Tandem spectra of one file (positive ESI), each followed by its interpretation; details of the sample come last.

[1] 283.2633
81.0699 = 83 C6H9+
83.0855 = 89 C6H11+
85.1013 = 63 C6H13+
89.0595 = 88
91.0541 = 47 C7H7+
93.0697 = 91 C7H9+
95.0854 = 121 C7H11+
97.0648 = 42 C6H9O+
97.1009 = 83 C7H13+
99.0439 = 147 C5H7O2+
107.0852 = 70 C8H11+
109.0644 = 49 C7H9O+
109.1010 = 85 C8H13+
111.1165 = 41 C8H15+
119.0855 = 34 C9H11+
121.1012 = 58 C9H13+
125.0961 = 51 C8H13O+
135.0801 = 36
135.1169 = 69 C10H15+
137.0958 = 41 C9H13O+
145.1010 = 39
159.1173 = 37
177.1270 = 42
187.1101 = 39
223.1321 = 55
247.1323 = 53
265.1434 = 82
283.2624 = 999 C18H35O2+ precursor
Assignment: The ion is C18H35O2+. Confidence 1.00. Retention 693 s.

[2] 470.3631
81.0701 = 54 C6H9+
83.0857 = 54 C6H11+
95.0857 = 97 C7H11+
97.1012 = 47 C7H13+
107.0857 = 62 C8H11+
109.1015 = 121 C8H13+
111.1173 = 42 C8H15+
115.0540 = 39
121.0649 = 557 C8H9O+
121.1009 = 61 C9H13+
123.1171 = 38
129.0700 = 999 C10H9+
131.0496 = 132 C9H7O+
132.0810 = 209 C9H10N+
135.1170 = 54 C10H15+
149.1328 = 73 C11H17+
157.0652 = 58 C11H9O+
163.0756 = 89 C10H11O2+
174.0917 = 222 C11H12NO+
175.0756 = 490 C11H11O2+
188.1074 = 116 C12H14NO+
189.0912 = 394 C12H13O2+
206.1178 = 880 C12H16NO2+
237.1857 = 61 C15H25O2+
282.2799 = 128 C18H36NO+
316.3008 = 57 C22H38N+
438.3370 = 51 C29H44NO2+ (CH4O lost)
470.3576 = 374 C30H48NO3+ precursor
Assignment: Best ion formula, uncertain: C30H48NO3+. Confidence 0.88. Retention 707 s.

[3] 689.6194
84.0810 = 24
112.0758 = 581 C6H10NO+
126.0915 = 98 C7H12NO+
144.1020 = 999 C7H14NO2+
144.1384 = 34
408.3469 = 139 C25H46NO3+
Assignment: Level 4: C43H81N2O4+. Retention 721 s.

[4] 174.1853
83.0493 = 8
86.0966 = 7 C5H12N+ (C5H12O lost)
97.0649 = 34
98.0601 = 5
98.0966 = 13
100.0756 = 6
100.1121 = 51 C6H14N+ (C4H10O lost)
110.0603 = 5
111.0805 = 12
114.0549 = 8
114.0914 = 15
114.1278 = 17 C7H16N+ (C3H8O lost)
118.1226 = 108 C6H16NO+ (C4H8 lost)
128.0705 = 11
128.1068 = 5
129.1466 = 6
130.9663 = 8
132.0656 = 15
139.0747 = 18
146.0600 = 11
148.9769 = 8
156.1014 = 9
156.1383 = 40
156.1746 = 19 C10H22N+ (H2O lost)
157.0495 = 6
174.1854 = 999 C10H24NO+ precursor
Assignment: Ion C10H24NO+, likely [M+H]+ of C10H23NO; structure open. Confidence 0.94. Retention 886 s.

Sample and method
Source given for the study: environmental samples
Acquired on: Q Exactive
Study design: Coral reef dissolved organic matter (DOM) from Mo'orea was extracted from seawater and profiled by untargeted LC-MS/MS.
Setting: coral reef, Mo'orea
Method: Q Exactive LC-MS/MS, PPL extract
Material: seawater DOM (PPL extract)
Dataset: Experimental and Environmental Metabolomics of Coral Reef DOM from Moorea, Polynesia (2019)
